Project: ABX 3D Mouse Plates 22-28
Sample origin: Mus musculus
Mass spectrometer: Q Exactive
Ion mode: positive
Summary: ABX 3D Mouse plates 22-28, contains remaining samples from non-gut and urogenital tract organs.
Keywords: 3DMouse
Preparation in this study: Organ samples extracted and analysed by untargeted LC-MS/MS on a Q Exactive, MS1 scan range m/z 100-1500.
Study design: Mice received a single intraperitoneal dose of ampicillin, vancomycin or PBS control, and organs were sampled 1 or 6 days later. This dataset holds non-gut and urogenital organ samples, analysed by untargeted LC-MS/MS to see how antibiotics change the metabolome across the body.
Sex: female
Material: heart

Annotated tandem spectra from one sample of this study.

Scan(SpectrumId=1, PrecMz=559.3090, PrecursorCharge="1+", RtS=133, ms2=[(55.0800,6),(72.0810,100,"C4H10N+"),(86.0966,63,"C5H12N+"),(89.0687,6),(143.1176,12,"C7H15N2O+"),(150.9170,7),(171.1129,35,"C8H15N2O2+"),(187.0714,17,"C7H11N2O4+"),(203.1384,7,"C9H19N2O3+"),(258.1082,40,"C10H16N3O5+"),(286.1394,40,"C12H20N3O5+"),(312.1548,8,"C14H22N3O5+"),(357.1768,35,"C15H25N4O6+"),(397.3194,7),(470.2619,10,"C21H36N5O7+ (C3H7NO2 lost)")])
Interpretation: C24H43N6O9+; most likely C24H42N6O9 as [M+H]+. No structure assigned.

Scan(SpectrumId=2, PrecMz=151.0755, PrecursorCharge="1+", RtS=137, ms2=[(55.0184,15,"C3H3O+ (C6H8O lost)"),(56.9652,4),(57.0340,23,"C3H5O+ (C6H6O lost)"),(60.9555,3),(67.0546,17,"C5H7+ (C4H4O2 lost)"),(79.0546,6,"C6H7+ (C3H4O2 lost)"),(81.0337,18,"C5H5O+ (C4H6O lost)"),(81.0699,15,"C6H9+ (C3H2O2 lost)"),(91.0544,4,"C7H7+ (C2H4O2 lost)"),(93.0699,5,"C7H9+ (C2H2O2 lost)"),(95.0493,22,"C6H7O+ (C3H4O lost)"),(95.0857,18,"C7H11+ (C2O2 lost)"),(100.0244,5),(105.0699,57,"C8H9+ (CH2O2 lost)"),(107.0491,6,"C7H7O+ (C2H4O lost)"),(109.0649,9,"C7H9O+ (C2H2O lost)"),(123.0438,6,"C7H7O2+ (C2H4 lost)"),(123.0805,35,"C8H11O+ (CO lost)"),(124.0756,15),(128.0195,8),(133.0647,17,"C9H9O+ (H2O lost)"),(146.9736,4),(151.0755,100,"precursor")])
Interpretation: Ion formula C9H11O2+; adduct and structure open.
Structure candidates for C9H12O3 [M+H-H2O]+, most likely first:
- 4-(cyclopenten-1-yl)-4-oxobutanoic acid, O=C(O)CCC(=O)C1=CCCC1: 0.12
- 3-(4-oxocyclohex-2-en-1-yl)propanoic acid, O=C(O)CCC1C=CC(=O)CC1: 0.08
- other: 0.80

Scan(SpectrumId=3, PrecMz=360.2383, PrecursorCharge="1+", RtS=145, ms2=[(70.0654,8,"C4H8N+"),(72.0812,4,"C4H10N+"),(84.0810,7,"C5H10N+"),(84.9599,4),(86.0965,6,"C5H12N+"),(102.0913,39,"C5H12NO+"),(106.0857,5,"C4H12NO2+"),(110.0711,6),(123.1169,26,"C9H15+"),(146.1179,64,"C7H16NO2+"),(147.8771,4),(159.0651,20,"C7H11O4+"),(184.0723,4),(201.2162,5),(220.1180,7,"C9H18NO5+"),(260.1487,26,"C12H22NO5+"),(360.2386,100,"precursor")])
Interpretation: C18H34NO6+; most likely C18H33NO6 as [M+H]+. No structure assigned.
Structure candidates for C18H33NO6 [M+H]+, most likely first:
- COC(=O)CCC(=O)OCCOCCN1C(C)(C)CC(O)CC1(C)C (in silico): 0.13
- COC(=O)CCC(=O)OC1CC(C)(C)N(OCC(C)(C)O)C(C)(C)C1: 0.07
- other: 0.80

Scan(SpectrumId=4, PrecMz=186.1126, PrecursorCharge="1+", RtS=153, ms2=[(68.0498,4),(69.0703,6,"C5H9+"),(70.0291,6,"C3H4NO+"),(72.0447,12,"C3H6NO+"),(73.0650,6),(84.0444,4,"C4H6NO+"),(84.0809,13,"C5H10N+"),(86.0965,6,"C5H12N+"),(112.1123,4),(122.0966,7),(140.1070,100,"C8H14NO+ (CH2O2 lost)"),(141.1104,4),(186.1126,36,"precursor")])
Interpretation: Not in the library, but it fragments like 2-methyl-2-(piperidin-1-yl)propanoic acid (CC(C)(C(=O)O)N1CCCCC1) offset by +13.9793 = +O -H2. Formula C9H15NO3, [M+H]+. Treat the relationship as a lead only.

Scan(SpectrumId=5, PrecMz=330.2276, PrecursorCharge="1+", RtS=154, ms2=[(76.0759,9,"C3H10NO+"),(81.0699,8,"C6H9+"),(84.0810,7,"C5H10N+"),(104.1069,3),(115.0389,7,"C5H7O3+"),(116.1070,100,"C6H14NO+"),(123.1168,29,"C9H15+"),(330.2272,34,"precursor")])
Interpretation: C17H32NO5+; most likely C17H31NO5 as [M+H]+. No structure assigned.
Structure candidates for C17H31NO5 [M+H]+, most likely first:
- COCCN1C(C)(C)CC(OC(=O)CCCC(=O)O)CC1(C)C (in silico): 0.09
- COCCN1C(C)(C)CC(OC(=O)CCC(=O)OC)CC1(C)C (in silico): 0.06
- other: 0.85

Scan(SpectrumId=6, PrecMz=109.1013, PrecursorCharge="1+", RtS=162, ms2=[(55.0548,7,"C4H7+ (C4H6 lost)"),(67.0546,91,"C5H7+ (C3H6 lost)"),(79.0545,10,"C6H7+ (C2H6 lost)"),(81.0337,3),(81.0701,35,"C6H9+ (C2H4 lost)"),(87.0042,5),(107.0855,4),(109.1013,100,"precursor")])
Interpretation: Ion formula C8H13+; adduct and structure open.

Scan(SpectrumId=7, PrecMz=220.0971, PrecursorCharge="1+", RtS=171, ms2=[(68.0499,6,"C4H6N+"),(79.0544,3),(91.0544,7,"C7H7+"),(103.0544,7,"C8H7+"),(105.0700,40,"C8H9+"),(107.0492,12,"C7H7O+"),(120.0807,11,"C8H10N+"),(129.0700,9,"C10H9+ (C2H5NO3 lost)"),(130.0652,14,"C9H8N+ (C3H6O3 lost)"),(131.0492,8,"C9H7O+ (C3H7NO2 lost)"),(144.0809,5,"C10H10N+ (C2H4O3 lost)"),(146.0964,20,"C10H12N+ (C2H2O3 lost)"),(156.0809,14,"C11H10N+ (CH2O2 + H2O lost)"),(174.0914,100,"C11H12NO+ (CH2O2 lost)"),(175.0952,6),(220.0970,58,"precursor")])
Interpretation: Ion formula C12H14NO3+; adduct and structure open. Class: Carboxylic acids and derivatives.

Scan(SpectrumId=8, PrecMz=151.0755, PrecursorCharge="1+", RtS=173, ms2=[(55.0182,7,"C3H3O+ (C6H8O lost)"),(65.0391,11,"C5H5+ (C4H6O2 lost)"),(67.0547,12,"C5H7+ (C4H4O2 lost)"),(79.0545,16,"C6H7+ (C3H4O2 lost)"),(81.0699,16,"C6H9+ (C3H2O2 lost)"),(82.0138,9),(91.0541,30,"C7H7+ (C2H4O2 lost)"),(92.0496,77),(93.0700,10,"C7H9+ (C2H2O2 lost)"),(95.0492,11,"C6H7O+ (C3H4O lost)"),(95.0855,43,"C7H11+ (C2O2 lost)"),(100.0245,8),(105.0699,100,"C8H9+ (CH2O2 lost)"),(106.0737,7),(107.0492,29,"C7H7O+ (C2H4O lost)"),(109.0647,28,"C7H9O+ (C2H2O lost)"),(110.0600,12),(120.0445,91),(123.0807,49,"C8H11O+ (CO lost)"),(124.0758,26),(128.0194,30),(133.0654,12,"C9H9O+ (H2O lost)"),(151.0756,58,"precursor")])
Interpretation: Ion formula C9H11O2+; adduct and structure open.

Scan(SpectrumId=9, PrecMz=304.2117, PrecursorCharge="1+", RtS=174, ms2=[(60.0813,12,"C3H10N+"),(85.0285,100,"C4H5O2+"),(97.1013,4,"C7H13+"),(103.0389,5,"C4H7O3+"),(125.0963,7,"C8H13O+"),(145.0495,11,"C6H9O4+"),(227.1293,4),(245.1381,4,"C12H21O5+ (C3H9N lost)"),(304.2115,49,"precursor")])
Interpretation: Level 3: CAR 8:0;O | C15H29NO5 | [M+H]+. The places of the oxygens and of any double bond are not determined.

Scan(SpectrumId=10, PrecMz=135.0804, PrecursorCharge="1+", RtS=177, ms2=[(55.0184,10,"C3H3O+ (C6H8 lost)"),(55.9349,6),(67.0546,3,"C5H7+ (C4H4O lost)"),(72.9375,4),(79.0544,47,"C6H7+ (C3H4O lost)"),(81.0338,3,"C5H5O+ (C4H6 lost)"),(87.0400,2),(90.9481,5),(91.0543,27,"C7H7+ (C2H4O lost)"),(93.0699,15,"C7H9+ (C2H2O lost)"),(105.0700,6,"C8H9+ (CH2O lost)"),(107.0493,27,"C7H7O+ (C2H4 lost)"),(107.0857,31,"C8H11+ (CO lost)"),(115.0543,11),(116.0745,3),(117.0698,30,"C9H9+ (H2O lost)"),(117.9600,3),(135.0805,100,"precursor")])
Interpretation: Ion formula C9H11O+; adduct and structure open.
Structure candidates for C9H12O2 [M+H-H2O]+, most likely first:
- 3a-hydroxy-5,6,7,7a-tetrahydro-4H-inden-1-one, O=C1C=CC2(O)CCCCC12: 0.05
- 7-hydroxy-3a,4,5,6,7,7a-hexahydroinden-1-one, O=C1C=CC2CCCC(O)C12: 0.03
- 3-(cyclohexen-1-yl)prop-2-enoic acid, O=C(O)C=CC1=CCCCC1: 0.03
- other: 0.89

Scan(SpectrumId=11, PrecMz=238.1551, PrecursorCharge="1+", RtS=182, ms2=[(56.9654,4),(59.0290,3),(84.9597,9),(91.0545,4,"C7H7+"),(107.0854,4,"C8H11+"),(136.0869,19,"C7H10N3+"),(182.0923,17,"C8H12N3O2+ (C4H8 lost)"),(192.1497,31,"C11H18N3+ (CH2O2 lost)"),(238.1553,100,"precursor")])
Interpretation: C12H20N3O2+; most likely C12H19N3O2 as [M+H]+. No structure assigned.
Structure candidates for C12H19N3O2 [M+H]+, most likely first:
- Cc1cc(C)nc(N(CC(=O)O)CC(C)C)n1: 0.17
- Cc1ncc(N(CC(=O)O)CC(C)C)nc1C: 0.03
- other: 0.80

Scan(SpectrumId=12, PrecMz=245.1385, PrecursorCharge="1+", RtS=187, ms2=[(55.0548,24,"C4H7+"),(57.0341,14,"C3H5O+"),(67.0547,9,"C5H7+"),(69.0339,7,"C4H5O+"),(79.0544,22,"C6H7+"),(81.0702,8,"C6H9+"),(83.0858,24,"C6H11+"),(84.9603,7),(89.0576,5),(92.1139,5),(97.1013,77,"C7H13+"),(107.0857,26,"C8H11+"),(125.0961,100,"C8H13O+"),(135.0805,10,"C9H11O+"),(171.1015,12,"C9H15O3+ (C3H6O2 lost)"),(185.0962,6),(189.1122,73,"C9H17O4+ (C3H4O lost)"),(199.1118,9),(213.0909,5),(221.2468,6),(229.2908,5),(245.1387,53,"precursor")])
Interpretation: Level 3: related to the [M+H]+ ion of Diethyl 2-methyl-3-oxosuccinate, CCOC(=O)C(=O)C(C)C(=O)OCC, with +C3H6 (+42.0470 Da). That gives C12H20O5 ([M+H]+). The link is tentative.

Scan(SpectrumId=13, PrecMz=315.1080, PrecursorCharge="1+", RtS=187, ms2=[(104.1069,8),(159.0921,33,"C10H11N2+"),(182.9714,2),(184.0871,30,"C11H10N3+"),(196.0992,2),(214.0975,3,"C12H12N3O+"),(216.1135,4,"C12H14N3O+ (C3HNO3 lost)"),(218.0479,2),(258.0874,41,"C13H12N3O3+ (C2H3NO lost)"),(259.0907,2),(272.1028,4,"C14H14N3O3+ (HNCO lost)"),(283.0825,41,"C14H11N4O3+ (CH4O lost)"),(315.1084,100,"precursor")])
Interpretation: C15H15N4O4+; most likely C15H14N4O4 as [M+H]+. No structure assigned.

Scan(SpectrumId=14, PrecMz=109.0648, PrecursorCharge="1+", RtS=192, ms2=[(53.0392,16,"C4H5+ (C3H4O lost)"),(55.0547,3,"C4H7+ (C3H2O lost)"),(65.0389,3,"C5H5+ (C2H4O lost)"),(67.0546,47,"C5H7+ (C2H2O lost)"),(67.9352,5),(68.9524,3),(72.9372,2),(77.9990,13),(79.0545,49,"C6H7+ (CH2O lost)"),(81.0337,10,"C5H5O+ (C2H4 lost)"),(81.0701,62,"C6H9+ (CO lost)"),(82.0149,2),(87.0041,56),(94.0414,10,"C6H6O+•"),(100.0242,4),(105.0033,9),(109.0648,100,"precursor")])
Interpretation: Ion formula C7H9O+; adduct and structure open.
Structure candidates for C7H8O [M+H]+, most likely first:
- Benzyl alcohol, OCc1ccccc1: 0.07
- 2-propenylfuran, CC=Cc1ccco1: 0.04
- other: 0.89

Scan(SpectrumId=15, PrecMz=243.0877, PrecursorCharge="1+", RtS=192, ms2=[(172.0869,18,"C10H10N3+ (C2HNO2 lost)"),(173.0901,1),(174.1030,1),(190.0971,1),(198.0662,3,"C11H8N3O+ (CH3NO lost)"),(200.0818,4,"C11H10N3O+ (HNCO lost)"),(216.0769,16,"C11H10N3O2+ (HCN lost)"),(217.0802,1),(218.0920,1),(243.0877,100,"precursor")])
Interpretation: [M+H]+ of lumichrome (C12H10N4O2); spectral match. Cc1cc2nc3[nH]c(=O)[nH]c(=O)c3nc2cc1C A positional isomer or stereoisomer could give the same spectrum.

Scan(SpectrumId=16, PrecMz=434.1958, PrecursorCharge="1+", RtS=194, ms2=[(67.0547,4),(71.0858,5,"C5H11+"),(76.0218,32,"C2H6NS+"),(84.0445,6,"C4H6NO+"),(97.1010,3),(99.0805,13,"C6H11O+"),(109.1011,6,"C8H13+"),(116.0166,5,"C4H6NOS+"),(127.1118,23,"C8H15O+"),(129.0657,5,"C5H9N2O2+"),(130.0499,8,"C5H8NO3+"),(144.0115,8,"C5H6NO2S+"),(159.0839,100,"C8H15OS+"),(160.0872,3),(162.0220,33,"C5H8NO3S+"),(179.0485,34),(184.1160,5,"C10H18NS+"),(202.1259,18,"C10H20NOS+"),(233.0591,10),(287.1421,58,"C13H23N2O3S+"),(288.1496,4),(359.1640,9,"C16H27N2O5S+ (C2H5NO2 lost)")])
Interpretation: C18H32N3O7S+; most likely C18H31N3O7S as [M+H]+. No structure assigned.
Structure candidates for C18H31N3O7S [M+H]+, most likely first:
- CCCCCC(=O)CCSCC(NC(=O)CCC(N)C(=O)O)C(=O)NCC(=O)O (in silico): 0.21
- other: 0.79

Scan(SpectrumId=17, PrecMz=137.0962, PrecursorCharge="1+", RtS=211, ms2=[(50.9743,1),(55.0184,3,"C3H3O+ (C6H10 lost)"),(55.9349,2),(57.0338,2,"C3H5O+ (C6H8 lost)"),(67.0546,28,"C5H7+ (C4H6O lost)"),(68.0580,2),(69.0338,8,"C4H5O+ (C5H8 lost)"),(69.0702,3,"C5H9+ (C4H4O lost)"),(70.9420,2),(79.0545,12,"C6H7+ (C3H6O lost)"),(81.0339,8,"C5H5O+ (C4H8 lost)"),(81.0701,16,"C6H9+ (C3H4O lost)"),(91.0544,25,"C7H7+ (C2H6O lost)"),(93.0700,16,"C7H9+ (C2H4O lost)"),(95.0492,13,"C6H7O+ (C3H6 lost)"),(95.0856,27,"C7H11+ (C2H2O lost)"),(96.9379,2),(103.0657,2),(107.0856,3,"C8H11+ (CH2O lost)"),(109.0648,19,"C7H9O+ (C2H4 lost)"),(109.1012,23,"C8H13+ (CO lost)"),(114.9715,2),(119.0859,17,"C9H11+ (H2O lost)"),(128.9509,3),(132.9587,2),(137.0963,100,"precursor")])
Interpretation: Ion formula C9H13O+; adduct and structure open.

Scan(SpectrumId=18, PrecMz=211.1331, PrecursorCharge="1+", RtS=212, ms2=[(55.0548,22,"C4H7+"),(57.0342,16,"C3H5O+"),(67.0546,17,"C5H7+"),(69.0702,8,"C5H9+"),(79.0546,10,"C6H7+"),(81.0338,100,"C5H5O+"),(81.0701,25,"C6H9+"),(83.0494,33,"C5H7O+"),(83.0858,39,"C6H11+"),(84.9599,9),(91.0543,19,"C7H7+"),(93.0702,17,"C7H9+"),(95.0495,34,"C6H7O+"),(95.0854,6,"C7H11+"),(97.1014,9,"C7H13+"),(105.0700,19,"C8H9+"),(107.0860,7,"C8H11+"),(109.0647,8,"C7H9O+"),(111.0808,8,"C7H11O+"),(119.0856,18,"C9H11+ (C3H8O3 lost)"),(129.0703,9,"C10H9+ (C2H10O3 lost)"),(131.0858,8,"C10H11+ (C2H8O3 lost)"),(133.1017,7,"C10H13+ (C2H6O3 lost)"),(147.1170,9,"C11H15+ (CH2O2 + H2O lost)"),(157.1015,20,"C12H13+ (3 H2O lost)"),(175.1124,30,"C12H15O+ (2 H2O lost)"),(193.1220,49,"C12H17O2+ (H2O lost)"),(211.1329,23,"precursor")])
Interpretation: Ion formula C12H19O3+; adduct and structure open.
Structure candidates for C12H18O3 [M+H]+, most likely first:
- 2-furan-octanoic acid, O=C(O)CCCCCCCc1ccco1: 0.29
- other: 0.71

Scan(SpectrumId=19, PrecMz=189.1273, PrecursorCharge="1+", RtS=215, ms2=[(57.0340,2,"C3H5O+"),(67.0545,3,"C5H7+"),(79.0546,2,"C6H7+"),(81.0336,4,"C5H5O+"),(81.0701,8,"C6H9+"),(91.0543,16,"C7H7+ (C6H10O lost)"),(93.0696,5,"C7H9+ (C6H8O lost)"),(95.0854,3,"C7H11+ (C6H6O lost)"),(105.0699,30,"C8H9+ (C5H8O lost)"),(115.0538,3,"C9H7+ (C4H10O lost)"),(117.0699,18,"C9H9+ (C4H8O lost)"),(119.0856,25,"C9H11+ (C4H6O lost)"),(121.0643,2,"C8H9O+ (C5H8 lost)"),(123.0805,8,"C8H11O+ (C5H6 lost)"),(128.0618,8,"C10H8+•"),(129.0699,18,"C10H9+ (C3H8O lost)"),(131.0854,3,"C10H11+ (C3H6O lost)"),(133.0647,9,"C9H9O+ (C4H8 lost)"),(133.1012,14,"C10H13+ (C3H4O lost)"),(143.0855,27,"C11H11+ (C2H6O lost)"),(145.1012,24,"C11H13+ (C2H4O lost)"),(147.0802,19,"C10H11O+ (C3H6 lost)"),(147.1172,14,"C11H15+ (C2H2O lost)"),(161.0959,10,"C11H13O+ (C2H4 lost)"),(161.1325,17,"C12H17+ (CO lost)"),(171.0797,2),(171.1168,30,"C13H15+ (H2O lost)"),(189.1273,100,"precursor")])
Interpretation: Ion formula C13H17O+; adduct and structure open.

Scan(SpectrumId=20, PrecMz=311.0802, PrecursorCharge="1+", RtS=217, ms2=[(68.0498,6),(92.0494,6,"C6H6N+"),(108.0444,39,"C6H6NO+"),(154.0613,4,"C6H8N3O2+"),(155.0690,6),(156.0114,71,"C6H6NO2S+"),(156.0769,81,"C6H10N3O2+"),(157.0809,3),(173.0585,3),(218.0231,14,"C6H8N3O4S+ (C6H7N lost)"),(230.0798,3),(245.1031,18,"C12H13N4O2+ (H2O2S lost)"),(311.0804,100,"precursor")])
Interpretation: [M+H]+, C12H14N4O4S, COc1cc(NS(=O)(=O)c2ccc(N)cc2)nc(OC)n1, Sulfadimethoxine [level 2] Ambiguous: Sulfadoxine (COc1ncnc(NS(=O)(=O)c2ccc(N)cc2)c1OC) fits too.

Scan(SpectrumId=21, PrecMz=109.1012, PrecursorCharge="1+", RtS=220, ms2=[(55.0547,6,"C4H7+ (C4H6 lost)"),(65.0389,3),(67.0546,100,"C5H7+ (C3H6 lost)"),(68.0579,3),(77.9991,5),(79.0544,16,"C6H7+ (C2H6 lost)"),(81.0700,37,"C6H9+ (C2H4 lost)"),(87.0041,21),(107.0855,3),(109.1012,75,"precursor")])
Interpretation: Ion formula C8H13+; adduct and structure open.

Scan(SpectrumId=22, PrecMz=610.3371, PrecursorCharge="1+", RtS=221, ms2=[(60.9158,4),(70.0654,59,"C4H8N+"),(72.0809,7,"C4H10N+"),(82.0169,5),(84.0811,10,"C5H10N+"),(86.0966,100,"C5H12N+"),(104.1070,71,"C5H14NO+"),(110.0715,50),(131.0820,6),(156.0769,7),(184.0734,96,"C5H15NO4P+"),(195.7717,5)])
Interpretation: Ion formula C28H53NO11P+; adduct and structure open.
